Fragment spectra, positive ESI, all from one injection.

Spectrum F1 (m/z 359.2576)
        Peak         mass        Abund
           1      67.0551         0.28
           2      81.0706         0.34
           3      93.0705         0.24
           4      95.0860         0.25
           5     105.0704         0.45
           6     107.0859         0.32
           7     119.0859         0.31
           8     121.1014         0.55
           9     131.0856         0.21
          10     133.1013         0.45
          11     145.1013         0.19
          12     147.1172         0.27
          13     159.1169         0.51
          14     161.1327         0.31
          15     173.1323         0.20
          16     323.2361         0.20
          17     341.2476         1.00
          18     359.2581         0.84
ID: Composition C23H35O3+; not identified further. RT = 367 s.
Peaks: m/z 359.2581 C23H35O3+ precursor; m/z 341.2476 C23H33O2+; m/z 173.1323 C13H17+; m/z 161.1327 C12H17+; m/z 159.1169 C12H15+; m/z 147.1172 C11H15+; m/z 145.1013 C11H13+; m/z 133.1013 C10H13+; m/z 131.0856 C10H11+; m/z 121.1014 C9H13+; m/z 119.0859 C9H11+; m/z 107.0859 C8H11+; m/z 105.0704 C8H9+; m/z 95.0860 C7H11+; m/z 93.0705 C7H9+; m/z 81.0706 C6H9+; m/z 67.0551 C5H7+

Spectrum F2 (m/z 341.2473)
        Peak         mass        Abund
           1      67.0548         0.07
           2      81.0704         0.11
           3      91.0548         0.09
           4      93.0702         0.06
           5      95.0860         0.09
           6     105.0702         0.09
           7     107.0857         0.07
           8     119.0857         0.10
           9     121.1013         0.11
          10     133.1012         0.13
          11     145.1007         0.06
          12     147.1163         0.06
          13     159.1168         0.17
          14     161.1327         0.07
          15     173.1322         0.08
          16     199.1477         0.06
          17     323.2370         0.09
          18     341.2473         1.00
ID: Composition C23H33O2+; not identified further. RT = 368 s.
Peaks: m/z 341.2473 C23H33O2+ precursor; m/z 323.2370 C23H31O+; m/z 173.1322 C13H17+; m/z 161.1327 C12H17+; m/z 159.1168 C12H15+; m/z 133.1012 C10H13+; m/z 121.1013 C9H13+; m/z 119.0857 C9H11+; m/z 107.0857 C8H11+; m/z 105.0702 C8H9+; m/z 95.0860 C7H11+; m/z 93.0702 C7H9+; m/z 91.0548 C7H7+; m/z 81.0704 C6H9+; m/z 67.0548 C5H7+

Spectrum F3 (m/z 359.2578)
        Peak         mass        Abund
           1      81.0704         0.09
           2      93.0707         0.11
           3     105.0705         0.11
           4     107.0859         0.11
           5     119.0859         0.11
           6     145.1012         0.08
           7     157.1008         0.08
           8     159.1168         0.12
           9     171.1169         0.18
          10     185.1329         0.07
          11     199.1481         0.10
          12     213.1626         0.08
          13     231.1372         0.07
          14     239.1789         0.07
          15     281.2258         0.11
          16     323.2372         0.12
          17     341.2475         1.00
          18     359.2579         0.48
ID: Composition C23H35O3+; not identified further. Class: Steroids and steroid derivatives. RT = 392 s.
Peaks: m/z 359.2579 C23H35O3+ precursor; m/z 341.2475 C23H33O2+; m/z 323.2372 C23H31O+; m/z 199.1481 C15H19+; m/z 185.1329 C14H17+; m/z 171.1169 C13H15+; m/z 159.1168 C12H15+; m/z 145.1012 C11H13+; m/z 119.0859 C9H11+; m/z 107.0859 C8H11+; m/z 105.0705 C8H9+; m/z 93.0707 C7H9+; m/z 81.0704 C6H9+

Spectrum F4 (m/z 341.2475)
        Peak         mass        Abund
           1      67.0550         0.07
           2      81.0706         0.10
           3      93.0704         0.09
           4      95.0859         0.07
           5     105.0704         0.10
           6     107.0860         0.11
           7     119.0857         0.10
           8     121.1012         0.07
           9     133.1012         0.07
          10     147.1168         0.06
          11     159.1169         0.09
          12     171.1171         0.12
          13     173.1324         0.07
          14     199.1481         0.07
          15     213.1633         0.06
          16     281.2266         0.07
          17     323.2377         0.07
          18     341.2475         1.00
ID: Composition C23H33O2+; not identified further. Class: Steroids and steroid derivatives. May be an in-source fragment of F3. RT = 392 s.
Peaks: m/z 341.2475 C23H33O2+ precursor; m/z 323.2377 C23H31O+; m/z 281.2266 C21H29+; m/z 199.1481 C15H19+; m/z 173.1324 C13H17+; m/z 171.1171 C13H15+; m/z 159.1169 C12H15+; m/z 147.1168 C11H15+; m/z 133.1012 C10H13+; m/z 121.1012 C9H13+; m/z 119.0857 C9H11+; m/z 107.0860 C8H11+; m/z 105.0704 C8H9+; m/z 95.0859 C7H11+; m/z 93.0704 C7H9+; m/z 81.0706 C6H9+; m/z 67.0550 C5H7+

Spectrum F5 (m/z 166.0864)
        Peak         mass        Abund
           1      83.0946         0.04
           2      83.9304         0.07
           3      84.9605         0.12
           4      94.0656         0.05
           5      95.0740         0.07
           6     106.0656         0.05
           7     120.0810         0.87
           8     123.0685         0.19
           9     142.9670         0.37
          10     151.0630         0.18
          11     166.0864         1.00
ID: C9H12NO2+; most likely C9H11NO2 as [M+H]+. No structure assigned. RT = 393 s.
Peaks: m/z 166.0864 C9H12NO2+ precursor; m/z 151.0630 C8H9NO2+•; m/z 123.0685 C7H9NO+•; m/z 120.0810 C8H10N+; m/z 106.0656 C7H8N+; m/z 94.0656 C6H8N+

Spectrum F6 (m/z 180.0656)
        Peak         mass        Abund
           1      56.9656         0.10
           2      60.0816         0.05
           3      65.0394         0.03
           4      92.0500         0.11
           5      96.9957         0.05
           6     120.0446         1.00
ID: C9H10NO3+; most likely C9H9NO3 as [M+H]+. No structure assigned. RT = 397 s.
Ranked candidates for C9H9NO3 [M+H]+: Methyl N-formylanthranilate, COC(=O)c1ccccc1NC=O (0.41); N-Acetylanthranilic acid, CC(=O)Nc1ccccc1C(=O)O (0.13); 2-methoxy-4H-1,4-benzoxazin-3-one, COC1Oc2ccccc2NC1=O (0.04); other (0.42)
Peaks: m/z 120.0446 C7H6NO+; m/z 92.0500 C6H6N+

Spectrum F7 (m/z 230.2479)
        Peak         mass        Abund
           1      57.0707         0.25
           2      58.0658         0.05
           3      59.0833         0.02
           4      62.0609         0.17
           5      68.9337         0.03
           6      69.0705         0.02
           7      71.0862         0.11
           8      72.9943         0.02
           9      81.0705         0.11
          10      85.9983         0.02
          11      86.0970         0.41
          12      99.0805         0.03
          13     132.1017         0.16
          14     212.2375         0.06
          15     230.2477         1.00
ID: C14H32NO+; most likely C14H31NO as [M+H]+. No structure assigned. RT = 406 s.
Peaks: m/z 230.2477 C14H32NO+ precursor; m/z 212.2375 C14H30N+; m/z 99.0805 C6H11O+; m/z 86.0970 C5H12N+; m/z 81.0705 C6H9+; m/z 71.0862 C5H11+; m/z 69.0705 C5H9+; m/z 62.0609 C2H8NO+; m/z 58.0658 C3H8N+; m/z 57.0707 C4H9+

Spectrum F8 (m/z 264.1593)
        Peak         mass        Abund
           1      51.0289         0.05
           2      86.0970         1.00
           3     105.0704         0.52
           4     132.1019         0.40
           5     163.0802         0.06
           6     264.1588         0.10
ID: C15H22NO3+; most likely C15H21NO3 as [M+H]+. No structure assigned. RT = 411 s.
Peaks: m/z 264.1588 C15H22NO3+ precursor; m/z 132.1019 C6H14NO2+; m/z 105.0704 C8H9+; m/z 86.0970 C5H12N+

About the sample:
Organism or sample type: Mus musculus
Mass spectrometer: Q Exactive
Preparation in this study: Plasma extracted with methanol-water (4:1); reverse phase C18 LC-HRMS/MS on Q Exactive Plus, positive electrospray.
Health: healthy
Material: blood plasma
Treatment: prebiotic
Strain: C57Bl/6j
Method: C18 positive, Q Exactive Plus
Extract: methanol-water (4:1)
Study: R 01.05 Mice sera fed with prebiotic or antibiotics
